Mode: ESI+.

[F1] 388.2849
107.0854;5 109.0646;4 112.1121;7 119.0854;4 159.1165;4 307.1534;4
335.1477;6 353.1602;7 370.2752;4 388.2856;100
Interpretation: The ion is C24H38NO3+. Estimated probability 0.99. Elutes at 364 s.
Peaks: 388.2856 C24H38NO3+ precursor | 370.2752 C24H36NO2+ (loss of H2O) | 159.1165 C12H15+ | 119.0854 C9H11+ | 112.1121 C7H14N+ | 109.0646 C7H9O+ | 107.0854 C8H11+

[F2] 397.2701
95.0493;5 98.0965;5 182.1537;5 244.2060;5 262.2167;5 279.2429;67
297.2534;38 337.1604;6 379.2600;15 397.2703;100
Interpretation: Likely formula C21H36N2O5 ([M+H]+, ion C21H37N2O5+). Estimated probability 0.84. Elutes at 367 s.
Peaks: 397.2703 C21H37N2O5+ precursor | 379.2600 C21H35N2O4+ (loss of H2O) | 297.2534 C17H33N2O2+ | 279.2429 C17H31N2O+ | 262.2167 C17H28NO+ | 244.2060 C17H26N+ | 182.1537 C11H20NO+ | 98.0965 C6H12N+ | 95.0493 C6H7O+

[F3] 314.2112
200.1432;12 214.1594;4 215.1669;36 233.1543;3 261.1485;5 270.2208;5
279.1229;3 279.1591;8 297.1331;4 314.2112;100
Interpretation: The ion is C20H28NO2+. Estimated probability 0.94. Elutes at 367 s.
Peaks: 314.2112 C20H28NO2+ precursor | 270.2208 C19H28N+ (loss of CO2) | 233.1543 C15H21O2+ (loss of C5H7N) | 215.1669 C15H21N+• | 214.1594 C15H20N+ | 200.1432 C14H18N+

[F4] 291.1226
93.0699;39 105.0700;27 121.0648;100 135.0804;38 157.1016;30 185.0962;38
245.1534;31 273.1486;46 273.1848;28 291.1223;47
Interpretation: The ion is C16H19O5+. Estimated probability 1.00. Elutes at 368 s.
Peaks: 291.1223 C16H19O5+ precursor | 185.0962 C13H13O+ | 157.1016 C12H13+ | 135.0804 C9H11O+ | 121.0648 C8H9O+ | 105.0700 C8H9+ | 93.0699 C7H9+

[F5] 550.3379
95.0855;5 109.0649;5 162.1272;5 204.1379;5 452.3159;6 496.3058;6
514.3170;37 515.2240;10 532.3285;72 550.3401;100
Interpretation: Level 4: C30H48NO8+. Elutes at 385 s.
Peaks: 550.3401 C30H48NO8+ precursor | 532.3285 C30H46NO7+ (loss of H2O) | 514.3170 C30H44NO6+ (loss of 2 H2O) | 496.3058 C30H42NO5+ (loss of 3 H2O) | 452.3159 C29H42NO3+ (loss of CH6O5) | 204.1379 C13H18NO+ | 162.1272 C11H16N+ | 109.0649 C7H9O+ | 95.0855 C7H11+

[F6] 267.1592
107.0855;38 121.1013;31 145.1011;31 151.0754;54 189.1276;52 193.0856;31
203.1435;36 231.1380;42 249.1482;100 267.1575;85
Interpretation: Not annotated. Elutes at 387 s.

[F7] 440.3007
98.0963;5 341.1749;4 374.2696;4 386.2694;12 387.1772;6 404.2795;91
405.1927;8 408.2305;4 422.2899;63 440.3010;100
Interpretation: Likely formula C24H41NO6 ([M+H]+, ion C24H42NO6+). Estimated probability 0.77. Elutes at 392 s.
Peaks: 440.3010 C24H42NO6+ precursor | 422.2899 C24H40NO5+ (loss of H2O) | 404.2795 C24H38NO4+ (loss of 2 H2O) | 386.2694 C24H36NO3+ (loss of 3 H2O) | 374.2696 C23H36NO3+ (loss of CH6O3) | 98.0963 C6H12N+

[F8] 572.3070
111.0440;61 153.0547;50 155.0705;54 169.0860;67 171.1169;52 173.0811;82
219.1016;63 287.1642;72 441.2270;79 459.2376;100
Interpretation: The ion is C28H46NO11+. Estimated probability 0.92. Elutes at 400 s.
Peaks: 459.2376 C26H35O7+ | 441.2270 C26H33O6+ | 287.1642 C18H23O3+ | 219.1016 C13H15O3+ | 173.0811 C8H13O4+ | 171.1169 C13H15+ | 169.0860 C9H13O3+ | 155.0705 C8H11O3+ | 153.0547 C8H9O3+ | 111.0440 C6H7O2+

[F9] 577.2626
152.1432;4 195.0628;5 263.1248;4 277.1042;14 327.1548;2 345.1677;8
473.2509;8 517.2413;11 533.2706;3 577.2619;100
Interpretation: Likely formula C28H42O11 ([M+Na]+, ion C28H42NaO11+). Estimated probability 0.96. Elutes at 400 s.
Peaks: 577.2619 C28H42NaO11+ precursor | 533.2706 C27H42NaO9+ (loss of CO2) | 517.2413 C26H38NaO9+ (loss of C2H4O2) | 473.2509 C25H38NaO7+ | 345.1677 C18H26NaO5+ | 277.1042 C13H18NaO5+ | 263.1248 C13H20NaO4+ | 195.0628 C8H12NaO4+

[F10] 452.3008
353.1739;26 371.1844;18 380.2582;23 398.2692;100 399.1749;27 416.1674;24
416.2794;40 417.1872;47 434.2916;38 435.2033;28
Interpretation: The ion is C25H42NO6+. Estimated probability 0.98. Elutes at 403 s.
Peaks: 416.2794 C25H38NO4+ (loss of 2 H2O) | 398.2692 C25H36NO3+ (loss of 3 H2O) | 380.2582 C25H34NO2+ (loss of H8O4)

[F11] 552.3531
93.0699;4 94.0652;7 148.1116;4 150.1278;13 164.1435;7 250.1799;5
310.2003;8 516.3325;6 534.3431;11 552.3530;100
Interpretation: The ion is C30H50NO8+. Estimated probability 0.95. Elutes at 404 s.
Peaks: 552.3530 C30H50NO8+ precursor | 534.3431 C30H48NO7+ (loss of H2O) | 516.3325 C30H46NO6+ (loss of 2 H2O) | 310.2003 C17H28NO4+ | 250.1799 C15H24NO2+ | 164.1435 C11H18N+ | 150.1278 C10H16N+ | 148.1116 C10H14N+ | 94.0652 C6H8N+ | 93.0699 C7H9+

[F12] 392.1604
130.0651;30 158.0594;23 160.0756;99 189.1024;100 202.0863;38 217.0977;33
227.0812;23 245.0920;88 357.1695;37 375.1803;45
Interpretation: Likely formula C22H21N3O4 ([M+H]+, ion C22H22N3O4+). Estimated probability 0.98. Elutes at 410 s.
Possible structures for C22H21N3O4 [M+H]+ (probability): N#CCCOc1ccc(C2OC(c3c[nH]c4ccccc34)C(=O)NC2CO)cc1: 22% | none of these: 78%
Peaks: 245.0920 C13H13N2O3+ | 227.0812 C13H11N2O2+ | 217.0977 C12H13N2O2+ | 202.0863 C12H12NO2+ | 189.1024 C11H13N2O+ | 160.0756 C10H10NO+ | 158.0594 C10H8NO+ | 130.0651 C9H8N+

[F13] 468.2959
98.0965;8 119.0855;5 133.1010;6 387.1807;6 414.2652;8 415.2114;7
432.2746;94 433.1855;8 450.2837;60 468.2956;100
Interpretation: The ion is C25H42NO7+. Estimated probability 0.99. Elutes at 411 s.
Peaks: 468.2956 C25H42NO7+ precursor | 450.2837 C25H40NO6+ (loss of H2O) | 432.2746 C25H38NO5+ (loss of 2 H2O) | 414.2652 C25H36NO4+ (loss of 3 H2O) | 119.0855 C9H11+ | 98.0965 C6H12N+

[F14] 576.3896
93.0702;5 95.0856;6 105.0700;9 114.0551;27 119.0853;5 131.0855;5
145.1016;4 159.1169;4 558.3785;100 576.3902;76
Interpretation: The ion is C33H54NO7+. Estimated probability 1.00. Elutes at 418 s.
Peaks: 576.3902 C33H54NO7+ precursor | 558.3785 C33H52NO6+ (loss of H2O) | 159.1169 C12H15+ | 131.0855 C10H11+ | 119.0853 C9H11+ | 114.0551 C5H8NO2+ | 105.0700 C8H9+ | 95.0856 C7H11+ | 93.0702 C7H9+

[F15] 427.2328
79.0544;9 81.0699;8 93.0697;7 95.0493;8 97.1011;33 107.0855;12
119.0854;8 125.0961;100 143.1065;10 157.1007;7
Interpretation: Likely formula C22H34O8 ([M+H]+, ion C22H35O8+). Estimated probability 0.96. Elutes at 421 s.
Peaks: 157.1007 C12H13+ | 143.1065 C8H15O2+ | 125.0961 C8H13O+ | 119.0854 C9H11+ | 107.0855 C8H11+ | 97.1011 C7H13+ | 95.0493 C6H7O+ | 93.0697 C7H9+ | 81.0699 C6H9+ | 79.0544 C6H7+

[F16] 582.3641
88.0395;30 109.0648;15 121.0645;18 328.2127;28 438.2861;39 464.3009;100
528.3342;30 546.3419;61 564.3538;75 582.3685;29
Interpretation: The ion is C31H52NO9+. Estimated probability 0.97. Elutes at 428 s.
Peaks: 582.3685 C31H52NO9+ precursor | 564.3538 C31H50NO8+ (loss of H2O) | 546.3419 C31H48NO7+ (loss of 2 H2O) | 464.3009 C26H42NO6+ | 438.2861 C24H40NO6+ | 328.2127 C17H30NO5+ | 121.0645 C8H9O+ | 109.0648 C7H9O+ | 88.0395 C3H6NO2+

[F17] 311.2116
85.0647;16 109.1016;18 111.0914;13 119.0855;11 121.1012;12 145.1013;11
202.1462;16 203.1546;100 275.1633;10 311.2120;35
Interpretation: The ion is C20H27N2O+. Estimated probability 0.94. Elutes at 432 s.
Peaks: 311.2120 C20H27N2O+ precursor | 203.1546 C13H19N2+ | 202.1462 C13H18N2+• | 119.0855 C9H11+ | 111.0914 C6H11N2+ | 109.1016 C8H13+ | 85.0647 C5H9O+

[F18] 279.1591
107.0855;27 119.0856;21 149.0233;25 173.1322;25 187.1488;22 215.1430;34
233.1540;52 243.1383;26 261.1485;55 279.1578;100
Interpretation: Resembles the [M+H]+ spectrum of Burrodin (C=C1C(=O)OC2CC(C)C3C(O)CC(=O)C3(C)CC12, m/z 265.1434); the precursor differs by +CH2. Formula C16H22O4, [M+H]+. Treat the relationship as a lead only. Elutes at 438 s.
Peaks: 279.1578 C16H23O4+ precursor | 261.1485 C16H21O3+ (loss of H2O) | 243.1383 C16H19O2+ (loss of 2 H2O) | 233.1540 C15H21O2+ (loss of CH2O2) | 215.1430 C15H19O+ (loss of CH2O2 + H2O) | 187.1488 C14H19+ (loss of C2H4O4) | 173.1322 C13H17+ | 119.0856 C9H11+ | 107.0855 C8H11+

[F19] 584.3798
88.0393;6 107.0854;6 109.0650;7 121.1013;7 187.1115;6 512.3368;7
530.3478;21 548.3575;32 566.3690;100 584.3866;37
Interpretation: Likely formula C31H53NO9 ([M+H]+, ion C31H54NO9+). Estimated probability 0.70. Elutes at 439 s.
Peaks: 566.3690 C31H52NO8+ (loss of H2O) | 548.3575 C31H50NO7+ (loss of 2 H2O) | 530.3478 C31H48NO6+ (loss of 3 H2O) | 512.3368 C31H46NO5+ (loss of H8O4) | 187.1115 C13H15O+ | 109.0650 C7H9O+ | 107.0854 C8H11+ | 88.0393 C3H6NO2+

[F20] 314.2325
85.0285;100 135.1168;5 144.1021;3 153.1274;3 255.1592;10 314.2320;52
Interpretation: Lipid: CAR 10:1 (C17H31NO4, [M+H]+). Elutes at 446 s.
Peaks: 314.2320 C17H32NO4+ precursor | 255.1592 C14H23O4+ (loss of C3H9N) | 135.1168 C10H15+ | 85.0285 C4H5O2+

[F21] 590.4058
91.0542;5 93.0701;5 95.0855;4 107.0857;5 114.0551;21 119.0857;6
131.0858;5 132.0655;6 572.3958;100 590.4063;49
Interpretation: The ion is C34H56NO7+. Estimated probability 1.00. Elutes at 449 s.
Peaks: 590.4063 C34H56NO7+ precursor | 572.3958 C34H54NO6+ (loss of H2O) | 132.0655 C5H10NO3+ | 131.0858 C10H11+ | 119.0857 C9H11+ | 114.0551 C5H8NO2+ | 107.0857 C8H11+ | 95.0855 C7H11+ | 93.0701 C7H9+ | 91.0542 C7H7+

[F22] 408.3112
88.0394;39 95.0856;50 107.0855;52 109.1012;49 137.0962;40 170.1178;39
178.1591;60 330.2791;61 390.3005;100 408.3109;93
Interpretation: The ion is C24H42NO4+. Estimated probability 1.00. Elutes at 454 s.
Peaks: 408.3109 C24H42NO4+ precursor | 390.3005 C24H40NO3+ (loss of H2O) | 330.2791 C22H36NO+ (loss of C2H6O3) | 178.1591 C12H20N+ | 170.1178 C9H16NO2+ | 137.0962 C9H13O+ | 109.1012 C8H13+ | 107.0855 C8H11+ | 95.0856 C7H11+ | 88.0394 C3H6NO2+

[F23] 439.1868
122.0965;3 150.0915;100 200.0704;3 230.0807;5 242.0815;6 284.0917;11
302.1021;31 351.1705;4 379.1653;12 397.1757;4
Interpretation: The ion is C24H27N2O6+. Estimated probability 0.95. Elutes at 463 s.
Peaks: 379.1653 C22H23N2O4+ (loss of C2H4O2) | 302.1021 C16H16NO5+ | 284.0917 C16H14NO4+ | 242.0815 C14H12NO3+ | 230.0807 C13H12NO3+ | 150.0915 C9H12NO+

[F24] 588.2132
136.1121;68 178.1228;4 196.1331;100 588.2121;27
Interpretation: Formula only (level 4): ion C22H38NO17+; adduct uncertain. Elutes at 468 s.
Peaks: 588.2121 C22H38NO17+ precursor | 196.1331 C11H18NO2+ | 178.1228 C11H16NO+ | 136.1121 C9H14N+

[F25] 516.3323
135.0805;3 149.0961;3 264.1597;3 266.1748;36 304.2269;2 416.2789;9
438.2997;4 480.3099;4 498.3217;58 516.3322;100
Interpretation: The ion is C30H46NO6+. Estimated probability 1.00. Elutes at 468 s.
Peaks: 516.3322 C30H46NO6+ precursor | 498.3217 C30H44NO5+ (loss of H2O) | 480.3099 C30H42NO4+ (loss of 2 H2O) | 438.2997 C28H40NO3+ (loss of C2H6O3) | 416.2789 C25H38NO4+ | 266.1748 C15H24NO3+ | 264.1597 C15H22NO3+ | 149.0961 C10H13O+ | 135.0805 C9H11O+

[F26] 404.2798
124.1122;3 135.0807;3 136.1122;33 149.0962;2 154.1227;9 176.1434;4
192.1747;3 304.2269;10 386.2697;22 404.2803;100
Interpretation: Likely formula C24H37NO4 ([M+H]+, ion C24H38NO4+). Estimated probability 0.71. Elutes at 470 s.
Peaks: 404.2803 C24H38NO4+ precursor | 386.2697 C24H36NO3+ (loss of H2O) | 304.2269 C19H30NO2+ | 192.1747 C13H22N+ | 176.1434 C12H18N+ | 154.1227 C9H16NO+ | 149.0962 C10H13O+ | 136.1122 C9H14N+ | 135.0807 C9H11O+ | 124.1122 C8H14N+

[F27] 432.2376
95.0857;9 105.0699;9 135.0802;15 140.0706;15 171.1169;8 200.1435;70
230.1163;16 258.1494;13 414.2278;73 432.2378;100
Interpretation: The ion is C24H34NO6+. Estimated probability 0.91. Elutes at 481 s.
Peaks: 432.2378 C24H34NO6+ precursor | 414.2278 C24H32NO5+ (loss of H2O) | 258.1494 C16H20NO2+ | 200.1435 C14H18N+ | 171.1169 C13H15+ | 140.0706 C7H10NO2+ | 135.0802 C9H11O+ | 105.0699 C8H9+ | 95.0857 C7H11+

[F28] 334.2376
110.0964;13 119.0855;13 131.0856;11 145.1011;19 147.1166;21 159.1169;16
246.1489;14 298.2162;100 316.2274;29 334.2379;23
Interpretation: Likely formula C20H31NO3 ([M+H]+, ion C20H32NO3+). Estimated probability 0.85. Elutes at 482 s.
Peaks: 334.2379 C20H32NO3+ precursor | 316.2274 C20H30NO2+ (loss of H2O) | 298.2162 C20H28NO+ (loss of 2 H2O) | 246.1489 C15H20NO2+ (loss of C5H12O) | 159.1169 C12H15+ | 147.1166 C11H15+ | 131.0856 C10H11+ | 119.0855 C9H11+ | 110.0964 C7H12N+

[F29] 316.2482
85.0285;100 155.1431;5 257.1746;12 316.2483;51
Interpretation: Level 3: CAR 10:0 | C17H33NO4 | [M+H]+. Elutes at 484 s.
Peaks: 316.2483 C17H34NO4+ precursor | 257.1746 C14H25O4+ (loss of C3H9N) | 155.1431 C10H19O+ | 85.0285 C4H5O2+

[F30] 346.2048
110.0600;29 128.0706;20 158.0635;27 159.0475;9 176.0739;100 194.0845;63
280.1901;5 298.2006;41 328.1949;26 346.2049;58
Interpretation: Ion formula probably C17H32NO4S+. Estimated probability 0.87. Elutes at 488 s.
Peaks: 346.2049 C17H32NO4S+ precursor | 328.1949 C17H30NO3S+ (loss of H2O) | 298.2006 C16H28NO4+ (loss of CH4S) | 280.1901 C16H26NO3+ (loss of CH6OS) | 194.0845 C7H16NO3S+ | 176.0739 C7H14NO2S+ | 159.0475 C7H11O2S+ | 158.0635 C7H12NOS+ | 128.0706 C6H10NO2+ | 110.0600 C6H8NO+

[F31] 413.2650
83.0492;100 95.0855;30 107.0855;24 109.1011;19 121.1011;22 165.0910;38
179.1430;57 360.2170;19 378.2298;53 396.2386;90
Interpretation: The ion is C21H37N2O6+. Estimated probability 0.97. Elutes at 491 s.
Peaks: 396.2386 C21H34NO6+ (loss of NH3) | 360.2170 C21H30NO4+ (loss of 2 H2O + NH3) | 179.1430 C12H19O+ | 165.0910 C10H13O2+ | 109.1011 C8H13+ | 107.0855 C8H11+ | 95.0855 C7H11+ | 83.0492 C5H7O+

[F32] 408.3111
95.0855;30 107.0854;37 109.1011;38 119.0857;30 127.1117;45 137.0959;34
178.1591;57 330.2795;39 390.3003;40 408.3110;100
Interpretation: The ion is C24H42NO4+. Estimated probability 1.00. Elutes at 498 s.
Peaks: 408.3110 C24H42NO4+ precursor | 390.3003 C24H40NO3+ (loss of H2O) | 330.2795 C22H36NO+ (loss of C2H6O3) | 178.1591 C12H20N+ | 137.0959 C9H13O+ | 127.1117 C8H15O+ | 119.0857 C9H11+ | 109.1011 C8H13+ | 107.0854 C8H11+ | 95.0855 C7H11+

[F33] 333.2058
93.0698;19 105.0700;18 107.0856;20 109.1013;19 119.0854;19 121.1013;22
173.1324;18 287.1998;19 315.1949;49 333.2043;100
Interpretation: Level 3: related to the [M+H-2H2O]+ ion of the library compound, CC1CCC2(CO)C(C(=O)O)=CCCC2C1(C)CCC(CO)CCO, with +O -H2 (+13.9793 Da). That gives C20H29O4+. The formula is firmer than the structure. Elutes at 524 s.
Peaks: 333.2043 C20H29O4+ precursor | 315.1949 C20H27O3+ (loss of H2O) | 287.1998 C19H27O2+ (loss of CH2O2) | 173.1324 C13H17+ | 119.0854 C9H11+ | 109.1013 C8H13+ | 107.0856 C8H11+ | 105.0700 C8H9+ | 93.0698 C7H9+

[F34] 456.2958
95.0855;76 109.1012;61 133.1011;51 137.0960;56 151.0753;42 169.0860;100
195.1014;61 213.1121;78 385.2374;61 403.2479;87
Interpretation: The ion is C24H42NO7+. Estimated probability 1.00. Elutes at 526 s.
Peaks: 403.2479 C24H35O5+ (loss of 2 H2O + NH3) | 385.2374 C24H33O4+ (loss of H9NO3) | 213.1121 C11H17O4+ | 195.1014 C11H15O3+ | 169.0860 C9H13O3+ | 151.0753 C9H11O2+ | 137.0960 C9H13O+ | 109.1012 C8H13+ | 95.0855 C7H11+

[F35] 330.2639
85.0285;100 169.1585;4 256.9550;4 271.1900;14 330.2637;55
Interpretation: [M+H]+ of CAR 11:0, C18H35NO4 (rule-based lipid annotation). Elutes at 527 s.
Peaks: 330.2637 C18H36NO4+ precursor | 271.1900 C15H27O4+ (loss of C3H9N) | 169.1585 C11H21O+ | 85.0285 C4H5O2+

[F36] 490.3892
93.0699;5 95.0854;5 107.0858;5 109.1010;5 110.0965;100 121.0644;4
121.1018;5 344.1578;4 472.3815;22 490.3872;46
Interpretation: The ion is C30H52NO4+. Estimated probability 0.99. Elutes at 535 s.
Peaks: 490.3872 C30H52NO4+ precursor | 110.0965 C7H12N+ | 109.1010 C8H13+ | 107.0858 C8H11+ | 95.0854 C7H11+ | 93.0699 C7H9+

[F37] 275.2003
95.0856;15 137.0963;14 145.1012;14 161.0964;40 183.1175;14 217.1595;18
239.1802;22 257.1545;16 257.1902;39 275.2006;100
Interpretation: The ion is C18H27O2+. Estimated probability 1.00. Elutes at 536 s.
Possible structures for C18H26O2 [M+H]+ (probability): Nandrolone, CC12CCC3C4CCC(=O)C=C4CCC3C1CCC2O: 41% | none of these: 59%
Peaks: 275.2006 C18H27O2+ precursor | 257.1902 C18H25O+ (loss of H2O) | 239.1802 C18H23+ (loss of 2 H2O) | 217.1595 C15H21O+ (loss of C3H6O) | 161.0964 C11H13O+ | 137.0963 C9H13O+ | 95.0856 C7H11+

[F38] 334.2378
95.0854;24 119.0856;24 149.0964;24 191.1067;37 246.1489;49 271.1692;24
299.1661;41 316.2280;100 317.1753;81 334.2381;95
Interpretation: The ion is C20H32NO3+. Estimated probability 1.00. Elutes at 539 s.
Peaks: 334.2381 C20H32NO3+ precursor | 316.2280 C20H30NO2+ (loss of H2O) | 271.1692 C18H23O2+ (loss of C2H9NO) | 246.1489 C15H20NO2+ (loss of C5H12O) | 191.1067 C12H15O2+ | 149.0964 C10H13O+ | 119.0856 C9H11+ | 95.0854 C7H11+

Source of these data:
Source given for the study: environmental samples
Acquired on: Q Exactive
Study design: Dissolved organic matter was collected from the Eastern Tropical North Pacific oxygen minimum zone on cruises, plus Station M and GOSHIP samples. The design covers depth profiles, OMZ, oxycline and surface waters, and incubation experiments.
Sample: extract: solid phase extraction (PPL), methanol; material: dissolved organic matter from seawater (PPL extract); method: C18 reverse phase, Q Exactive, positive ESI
Project: Lab ETNP 2017 and 2018
